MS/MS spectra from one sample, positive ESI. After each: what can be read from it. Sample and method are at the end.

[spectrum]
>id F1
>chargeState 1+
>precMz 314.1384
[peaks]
57.0708 3%
86.0971 4%
115.0762 5% <C6H11O2+ loss of C12H9NO2>
154.0865 7% <C8H12NO2+ loss of C10H8O2>
164.0711 100% <C9H10NO2+ loss of C9H10O2>
177.0553 42% <C10H9O3+ loss of C8H11NO>
268.0721 47%
268.1333 4%
269.0778 4%
273.1612 3%
286.0810 7%
296.0652 21%
314.1393 14% <C18H20NO4+ (precursor)>
ID: Likely formula C18H19NO4 ([M+H]+, ion C18H20NO4+). Estimated probability 0.94. Retention time: 10.6 min.

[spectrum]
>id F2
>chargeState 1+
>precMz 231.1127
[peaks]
69.0341 2%
70.0658 2%
72.0816 9% <C4H10N+ loss of C9H5NO2>
86.0972 5%
97.0292 2%
99.0446 3% <C5H7O2+ loss of C8H8N2>
109.0290 2%
111.0444 3% <C6H7O2+ loss of C7H8N2>
131.0251 2%
140.0342 5%
141.0545 3%
144.0816 6% <C10H10N+ loss of C3H5NO2>
170.0842 3%
171.0920 2%
173.1079 3% <C11H13N2+ loss of C2H2O2>
185.1080 63% <C12H13N2+ loss of CH2O2>
189.0547 2%
195.0844 2%
201.1030 9% <C12H13N2O+ loss of CH2O>
203.1189 3% <C12H15N2O+ loss of CO>
204.1022 6% <C12H14NO2+ loss of HCN>
208.9561 3%
213.0775 2%
213.1029 45% <C13H13N2O+ loss of H2O>
214.1073 6%
231.1137 100% <C13H15N2O2+ (precursor)>
ID: Likely formula C13H14N2O2 ([M+H]+, ion C13H15N2O2+). Estimated probability 0.85. Retention time: 10.7 min.

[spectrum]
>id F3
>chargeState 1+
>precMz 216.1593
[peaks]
57.0707 40% <C4H9+ loss of C7H13NO3>
72.0816 3%
81.0342 4%
85.0656 30% <C5H9O+ loss of C6H13NO2>
86.0972 100% <C5H12N+ loss of C6H10O3>
105.0341 5% <C7H5O+ loss of C4H17NO2>
126.0919 19% <C7H12NO+ loss of C4H10O2>
128.0714 4%
132.1024 93% <C6H14NO2+ loss of C5H8O>
133.9293 4%
148.0190 13%
157.0657 3%
166.0296 8%
166.0500 6%
170.0616 5%
170.1179 8% <C9H16NO2+ loss of C2H6O>
170.1546 6% <C10H20NO+ loss of CH2O2>
171.0807 3%
176.0141 26%
188.0717 6%
189.0560 6%
194.0251 3%
198.0560 4%
198.1129 46%
199.0754 3%
216.1583 15% <C11H22NO3+ (precursor)>
ID: Likely formula C11H21NO3 ([M+H]+, ion C11H22NO3+). Class: Carboxylic acids and derivatives. Estimated probability 1.00. Retention time: 10.9 min.

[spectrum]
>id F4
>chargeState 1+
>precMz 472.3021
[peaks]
70.0660 3%
72.0813 5% <C4H10N+>
81.0341 5% <C5H5O+>
86.0973 100% <C5H12N+>
91.9151 3%
188.1600 4%
200.1291 44% <C10H18NO3+>
216.1242 9% <C10H18NO4+>
223.2491 5%
228.1228 17%
245.1875 8% <C12H25N2O3+>
258.1708 11% <C13H24NO4+>
299.9269 3%
313.1543 4%
354.0697 9%
ID: Likely formula C23H41N3O7 ([M+H]+, ion C23H42N3O7+). Estimated probability 0.93. Retention time: 10.9 min.

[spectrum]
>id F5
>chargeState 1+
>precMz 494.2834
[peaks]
70.0658 7% <C4H8N+>
86.0971 11% <C5H12N+>
224.9323 5%
268.1168 10% <C11H19NNaO5+>
335.1954 14% <C16H28N2NaO4+ loss of C7H13NO3>
363.1917 7% <C17H28N2NaO5+ loss of C6H13NO2>
381.2011 86% <C17H30N2NaO6+ loss of C6H11NO>
436.2413 23%
476.2682 10%
494.2869 100% <C23H41N3NaO7+ (precursor)>
ID: Likely formula C23H41N3O7 ([M+Na]+, ion C23H41N3NaO7+). Another ion of the same compound would help confirm this. Estimated probability 0.90. Retention time: 11.0 min.

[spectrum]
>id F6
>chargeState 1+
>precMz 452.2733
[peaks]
86.0974 4% <C5H12N+>
194.1180 5% <C11H16NO2+>
226.1067 8% <C9H17NNaO4+>
227.0830 4%
293.1848 14% <C14H26N2NaO3+ loss of C7H13NO3>
310.1209 12%
311.1230 27% <C12H20N2NaO6+ loss of C9H19N>
321.1789 5% <C15H26N2NaO4+ loss of C6H13NO2>
339.1169 4%
339.1898 100% <C15H28N2NaO5+ loss of C6H11NO>
435.1935 9%
452.2756 90% <C21H39N3NaO6+ (precursor)>
ID: Likely formula C21H39N3O6 ([M+Na]+, ion C21H39N3NaO6+). Estimated probability 0.95. Retention time: 10.9 min.

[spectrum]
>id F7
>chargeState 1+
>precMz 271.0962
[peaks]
81.0341 6% <C5H5O+ loss of C11H10O3>
119.0489 4% <C8H7O+ loss of C8H8O3>
121.0295 11% <C7H5O2+ loss of C9H10O2>
145.0289 8% <C9H5O2+ loss of C7H10O2>
151.0871 18%
153.0701 6% <C12H9+ loss of C4H6O4>
155.0858 4% <C12H11+ loss of C4H4O4>
165.0701 12% <C13H9+ loss of C3H6O4>
175.0394 6% <C10H7O3+ loss of C6H8O>
175.0870 6%
181.0660 11% <C13H9O+ loss of C3H6O3>
183.0811 7% <C13H11O+ loss of C3H4O3>
193.0981 12%
197.0610 4% <C13H9O2+ loss of C3H6O2>
199.0760 8% <C13H11O2+ loss of C3H4O2>
211.0759 19% <C14H11O2+ loss of C2H4O2>
211.1098 4%
215.0714 5% <C13H11O3+ loss of C3H4O>
225.0911 5% <C15H13O2+ loss of CH2O2>
226.0870 4%
239.0707 34% <C15H11O3+ loss of CH4O>
240.0782 10% <C15H12O3+•>
243.0658 24% <C14H11O4+ loss of C2H4>
243.1026 7% <C15H15O3+ loss of CO>
253.0874 8% <C16H13O3+ loss of H2O>
253.1187 5%
256.0735 8% <C15H12O4+•>
271.0976 100% <C16H15O4+ (precursor)>
ID: The ion is C16H15O4+. Estimated probability 1.00. Retention time: 10.8 min.

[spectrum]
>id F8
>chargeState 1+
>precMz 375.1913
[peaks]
69.0707 4% <C5H9+>
70.0659 28% <C4H8N+>
81.0343 6% <C5H5O+>
86.0971 9% <C5H12N+>
87.0925 9% <C4H11N2+>
88.0763 5% <C4H10NO+>
101.0584 4%
121.1016 5% <C9H13+>
137.0602 8% <C8H9O2+>
163.0765 6% <C10H11O2+>
182.1184 8% <C10H16NO2+ loss of C10H11NO3>
220.8157 9%
230.1179 20% <C14H16NO2+ loss of C6H11NO3>
258.1161 9%
258.1495 100% <C16H20NO2+ loss of C4H7NO3>
306.1453 5%
329.1776 20%
339.1698 7%
343.0843 6%
357.1812 9% <C20H25N2O4+ loss of H2O>
ID: Likely formula C20H26N2O5 ([M+H]+, ion C20H27N2O5+). Estimated probability 0.70. Retention time: 10.7 min.

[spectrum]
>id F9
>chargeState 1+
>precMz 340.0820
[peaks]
70.0659 11%
81.0343 29% <C5H5O+>
81.0702 4%
86.0972 14%
117.0067 5%
137.0606 6% <C8H9O2+>
173.9174 5%
180.1389 10%
198.0924 9%
214.0508 31% <C12H8NO3+ loss of C6H6O3>
222.1052 6%
229.0609 7%
230.0469 6%
232.0613 100% <C12H10NO4+ loss of C6H4O2>
242.0470 10%
245.0697 15% <C13H11NO4+•>
257.0562 11%
260.0559 54% <C13H10NO5+ loss of C5H4O>
294.0823 10%
294.1157 8%
295.0996 6%
298.1110 5%
312.1271 5%
322.0734 30% <C18H12NO5+ loss of H2O>
322.1079 7%
323.1009 9%
323.1421 8%
340.0772 41%
ID: Formula C18H13NO6 ([M+H]+), rings plus double bonds: 13. No structure assigned. Retention time: 10.8 min.

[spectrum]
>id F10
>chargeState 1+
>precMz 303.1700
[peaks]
69.0709 9% <C5H9+>
81.0342 9% <C5H5O+>
86.0971 12% <C5H12N+>
95.0501 14% <C6H7O+>
95.0865 9% <C7H11+>
109.0292 16% <C6H5O2+ loss of C11H18N2O>
149.0605 10% <C9H9O2+ loss of C8H14N2O>
150.0560 11% <C8H8NO2+ loss of C9H15NO>
153.0549 9% <C8H9O3+ loss of C9H14N2>
162.0347 7%
180.1028 17% <C10H14NO2+ loss of C7H9NO>
190.0863 10% <C11H12NO2+ loss of C6H11NO>
191.0709 8% <C11H11O3+ loss of C6H12N2>
215.1190 100% <C13H15N2O+ loss of C4H8O2>
216.1261 93% <C13H16N2O+•>
217.1334 30%
222.0857 8%
243.0660 8%
243.1496 46% <C15H19N2O+ loss of C2H4O2>
244.0983 12% <C14H14NO3+ loss of C3H9N>
258.1135 13% <C15H16NO3+ loss of C2H7N>
275.1767 9% <C16H23N2O2+ loss of CO>
285.0767 29%
285.1272 10%
285.1599 45%
285.2196 9%
286.1085 9%
303.1713 69% <C17H23N2O3+ (precursor)>
ID: Best ion formula, uncertain: C17H23N2O3+. Estimated probability 0.51. Retention time: 10.9 min.

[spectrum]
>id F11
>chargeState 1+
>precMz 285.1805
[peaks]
57.0707 6% <C4H9+>
69.0709 5% <C5H9+>
70.0660 18% <C4H8N+>
81.0706 5% <C6H9+>
86.0973 26% <C5H12N+ loss of C9H13NO4>
98.0971 8% <C6H12N+ loss of C8H13NO4>
120.0815 4% <C8H10N+ loss of C6H15NO4>
144.1025 71% <C7H14NO2+ loss of C7H11NO2>
155.1185 12% <C8H15N2O+ loss of C6H10O3>
171.1132 5% <C8H15N2O2+ loss of C6H10O2>
177.1033 8%
183.1138 13% <C9H15N2O2+ loss of C5H10O2>
188.1077 8% <C12H14NO+ loss of C2H11NO3>
195.1145 11% <C10H15N2O2+ loss of C4H10O2>
211.1813 80% <C12H23N2O+ loss of C2H2O3>
212.0563 5%
213.1251 5% <C10H17N2O3+ loss of C4H8O>
239.1762 100% <C13H23N2O2+ loss of CH2O2>
240.1029 4%
240.1801 6%
245.0035 5%
245.1292 7%
253.0858 9%
257.0817 7%
258.1132 4%
267.1508 12%
267.2071 4%
268.1234 10%
ID: Likely formula C14H24N2O4 ([M+H]+, ion C14H25N2O4+). Class: Carboxylic acids and derivatives. Estimated probability 0.85. Retention time: 10.6 min.

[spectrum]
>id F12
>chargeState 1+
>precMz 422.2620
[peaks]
154.0846 3%
196.0947 9%
263.1736 13% <C13H24N2NaO2+ loss of C7H13NO3>
291.1684 4% <C14H24N2NaO3+ loss of C6H13NO2>
309.1797 100% <C14H26N2NaO4+ loss of C6H11NO>
422.2643 83% <C20H37N3NaO5+ (precursor)>
ID: Likely formula C20H37N3O5 ([M+Na]+, ion C20H37N3NaO5+). Estimated probability 0.97. Retention time: 10.9 min.

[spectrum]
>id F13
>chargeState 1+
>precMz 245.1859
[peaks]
69.0707 10% <C5H9+ loss of C7H16N2O3>
70.0659 91% <C4H8N+ loss of C8H17NO3>
86.0972 65% <C5H12N+ loss of C7H13NO3>
98.0607 12% <C5H8NO+ loss of C7H17NO2>
98.0971 16% <C6H12N+ loss of C6H13NO3>
120.0813 100% <C8H10N+ loss of C4H15NO3>
121.0658 4% <C8H9O+ loss of C4H16N2O2>
121.0848 3%
132.0812 4%
154.0740 8%
158.0977 3%
184.0999 4%
185.1081 3%
188.1440 4%
199.1235 46%
200.1078 32%
215.1182 7%
217.1343 19%
227.1188 37%
228.1231 5%
ID: Likely formula C12H24N2O3 ([M+H]+, ion C12H25N2O3+). Class: Carboxylic acids and derivatives. Estimated probability 0.91. Retention time: 10.9 min.
Possible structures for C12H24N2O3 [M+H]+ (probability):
  Isoleucylisoleucine, CCC(C)C(N)C(=O)NC(C(=O)O)C(C)CC (0.08)
  H-Leu-Ile-OH, CCC(C)C(NC(=O)C(N)CC(C)C)C(=O)O (0.06)
  Leucylleucine, CC(C)CC(N)C(=O)NC(CC(C)C)C(=O)O (0.05)
  H-Ile-Leu-OH, CCC(C)C(N)C(=O)NC(CC(C)C)C(=O)O (0.04)
  not listed (0.77)

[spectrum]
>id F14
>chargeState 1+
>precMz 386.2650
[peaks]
70.0658 6% <C4H8N+>
72.0816 100% <C4H10N+>
81.0342 11% <C5H5O+>
86.0972 47% <C5H12N+>
109.0289 5% <C6H5O2+>
120.0817 5% <C8H10N+>
128.1076 12% <C7H14NO+>
156.1026 8% <C8H14NO2+>
166.0871 7% <C9H12NO2+>
167.0705 5% <C9H11O3+>
189.0540 6%
193.0523 5%
197.0606 7% <C13H9O2+ loss of C6H27N3O3>
231.1719 8% <C11H23N2O3+ loss of C8H13NO2>
257.0568 16%
269.1302 15%
298.0738 7%
322.0816 9%
340.0887 6%
341.1473 8%
341.1880 12%
342.1982 6%
345.1397 6%
350.0764 6%
363.1511 21%
369.1065 9%
ID: Likely formula C19H35N3O5 ([M+H]+, ion C19H36N3O5+). Estimated probability 0.95. Retention time: 10.6 min.

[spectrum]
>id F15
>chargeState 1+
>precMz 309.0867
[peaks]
81.0703 3%
86.0969 3%
154.0504 7% <C7H8NO3+ loss of C10H5NO>
177.0553 12% <C10H9O3+ loss of C7H4N2O>
196.0954 8%
199.1081 5%
263.0822 81% <C16H11N2O2+ loss of CH2O2>
263.1395 3%
264.0847 3%
281.0930 90% <C16H13N2O3+ loss of CO>
282.0963 5%
291.0778 15% <C17H11N2O3+ loss of H2O>
291.1975 3%
309.0878 100% <C17H13N2O4+ (precursor)>
ID: Likely formula C17H12N2O4 ([M+H]+, ion C17H13N2O4+). Estimated probability 0.94. Retention time: 10.6 min.
Possible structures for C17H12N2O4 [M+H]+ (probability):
  Flazin, O=C(O)c1cc2c([nH]c3ccccc32)c(-c2ccc(CO)o2)n1 (0.10)
  not listed (0.90)

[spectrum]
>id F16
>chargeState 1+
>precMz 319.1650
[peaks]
86.0972 20% <C5H12N+>
98.0971 4% <C6H12N+>
120.0813 20% <C8H10N+ loss of C9H13NO4>
132.0812 10% <C9H10N+ loss of C8H13NO4>
144.1023 100% <C7H14NO2+ loss of C10H9NO2>
160.0760 4%
178.0868 27% <C10H12NO2+ loss of C7H11NO2>
189.1027 27% <C11H13N2O+ loss of C6H10O3>
194.1182 5% <C11H16NO2+ loss of C6H7NO2>
217.0979 29% <C12H13N2O2+ loss of C5H10O2>
217.1706 5% <C14H21N2+ loss of C3H2O4>
245.1655 11% <C15H21N2O+ loss of C2H2O3>
273.1603 39% <C16H21N2O2+ loss of CH2O2>
291.1713 5% <C16H23N2O3+ loss of CO>
319.1673 5% <C17H23N2O4+ (precursor)>
ID: Likely formula C17H22N2O4 ([M+H]+, ion C17H23N2O4+). Class: Carboxylic acids and derivatives. Estimated probability 0.98. Retention time: 10.7 min.

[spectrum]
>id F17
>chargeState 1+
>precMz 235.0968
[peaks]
109.0289 100% <C6H5O2+ loss of C7H10O2>
110.0324 3%
153.0186 64% <C7H5O4+ loss of C6H10>
193.0501 10% <C10H9O4+ loss of C3H6>
217.0501 6%
ID: Likely formula C13H14O4 ([M+H]+, ion C13H15O4+). Estimated probability 0.74. Retention time: 10.8 min.

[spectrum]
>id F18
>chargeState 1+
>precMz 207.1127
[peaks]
84.9605 4%
137.1076 2%
147.0921 57% <C9H11N2+ loss of C2H4O2>
165.1027 47% <C9H13N2O+ loss of C2H2O>
207.1134 100% <C11H15N2O2+ (precursor)>
ID: The ion is C11H15N2O2+. Estimated probability 0.99. Retention time: 10.8 min.

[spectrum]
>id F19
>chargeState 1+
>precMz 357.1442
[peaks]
81.0346 6% <C5H5O+>
86.0972 100% <C5H12N+>
95.0499 8% <C6H7O+>
95.0864 5% <C7H11+>
113.0604 21% <C6H9O2+>
121.0657 9% <C8H9O+>
125.0243 10% <C6H5O3+>
136.1000 8%
137.0598 8% <C8H9O2+>
137.1078 12% <C8H13N2+>
163.0877 6% <C9H11N2O+ loss of C10H10O4>
166.0872 6% <C9H12NO2+ loss of C10H9NO3>
175.0753 6% <C11H11O2+ loss of C8H10N2O3>
177.0547 4% <C10H9O3+ loss of C9H12N2O2>
178.0870 38% <C10H12NO2+ loss of C9H9NO3>
180.1392 15%
194.0816 6% <C10H12NO3+ loss of C9H9NO2>
197.1290 11%
198.1493 20%
198.1852 6%
204.1012 5%
205.0994 4%
241.0990 12% <C14H13N2O2+ loss of C5H8O3>
290.0987 6%
311.1398 18% <C18H19N2O3+ loss of CH2O2>
339.0901 6%
339.1348 8% <C19H19N2O4+ loss of H2O>
357.1436 16% <C19H21N2O5+ (precursor)>
ID: C19H21N2O5+ fits the precursor and fragments; [M+H]+ of C19H20N2O5. Structure not assigned. Retention time: 10.8 min.

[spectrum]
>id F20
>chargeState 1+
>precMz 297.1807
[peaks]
69.0706 7% <C5H9+>
72.0816 43% <C4H10N+>
86.0611 9% <C4H8NO+>
86.0972 32% <C5H12N+>
138.0918 79% <C8H12NO+ loss of C7H13NO3>
139.0868 20% <C7H11N2O+ loss of C8H14O3>
140.1075 34% <C8H14NO+ loss of C7H11NO3>
142.0508 8% <C6H8NO3+ loss of C9H17NO>
151.0873 25% <C8H11N2O+ loss of C7H14O3>
152.1073 28% <C9H14NO+ loss of C6H11NO3>
154.1237 8% <C9H16NO+ loss of C6H9NO3>
156.1026 10% <C8H14NO2+ loss of C7H11NO2>
165.1032 7% <C9H13N2O+ loss of C6H12O3>
166.0870 6% <C9H12NO2+ loss of C6H13NO2>
170.1185 8% <C9H16NO2+ loss of C6H9NO2>
175.0872 12%
184.0974 13% <C9H14NO3+ loss of C6H11NO>
192.1022 8% <C11H14NO2+ loss of C4H11NO2>
193.0976 24% <C10H13N2O2+ loss of C5H12O2>
194.1185 6% <C11H16NO2+ loss of C4H9NO2>
197.0503 36%
198.1129 35% <C10H16NO3+ loss of C5H9NO>
211.1085 43% <C10H15N2O3+ loss of C5H10O>
238.1084 9% <C12H16NO4+ loss of C3H9N>
241.0866 17%
256.2640 11%
269.0825 6%
297.1832 100% <C15H25N2O4+ (precursor)>
ID: Best ion formula, uncertain: C15H25N2O4+. Estimated probability 0.84. Retention time: 11.0 min.

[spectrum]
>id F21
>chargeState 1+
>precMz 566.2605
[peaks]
227.0821 14% <C13H11N2O2+>
310.1198 100% <C17H16N3O3+>
338.1139 38% <C18H16N3O4+>
ID: Likely formula C29H35N5O7 ([M+H]+, ion C29H36N5O7+). Class: Carboxylic acids and derivatives. Estimated probability 0.98. Retention time: 10.8 min.
Possible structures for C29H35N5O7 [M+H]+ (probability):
  Cc1nc(C(=O)NC(CCC(=O)O)C(=O)NC(CC(C)C)C(=O)N2CCCC2C(=O)O)cc2c1[nH]c1ccccc12 (in silico) (0.07)
  CCC(C)C(NC(=O)C(CCC(=O)O)NC(=O)c1cc2c([nH]c3ccccc32)c(C)n1)C(=O)N1CCCC1C(=O)O (in silico) (0.07)
  not listed (0.86)

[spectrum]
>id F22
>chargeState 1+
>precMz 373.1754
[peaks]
81.0341 3% <C5H5O+>
86.0969 2% <C5H12N+>
95.0499 2% <C6H7O+>
107.0501 2%
121.0292 2%
151.0392 2%
177.0551 2%
197.0597 3% <C13H9O2+ loss of C7H16N2O3>
198.0634 2%
267.1118 5%
271.1084 7% <C15H15N2O3+ loss of C5H10O2>
285.1255 3% <C16H17N2O3+ loss of C4H8O2>
296.1301 2% <C18H18NO3+ loss of C2H7NO2>
313.1189 21% <C17H17N2O4+ loss of C3H8O>
314.1233 2%
327.1347 8% <C18H19N2O4+ loss of C2H6O>
327.1720 60% <C19H23N2O3+ loss of CH2O2>
328.1737 4%
329.1495 4%
329.1868 9% <C19H25N2O3+ loss of CO2>
355.1689 2%
355.2628 2%
373.1791 100% <C20H25N2O5+ (precursor)>
ID: The ion is C20H25N2O5+. Estimated probability 0.93. Retention time: 10.7 min.

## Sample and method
Source given for the study: cereal vinegar sediment (food)
Acquired on: Q Exactive HF-X
Material: cereal vinegar sediment
Method: positive mode, HSS T3, Q Exactive HF-X
Extract: 80% methanol
Project: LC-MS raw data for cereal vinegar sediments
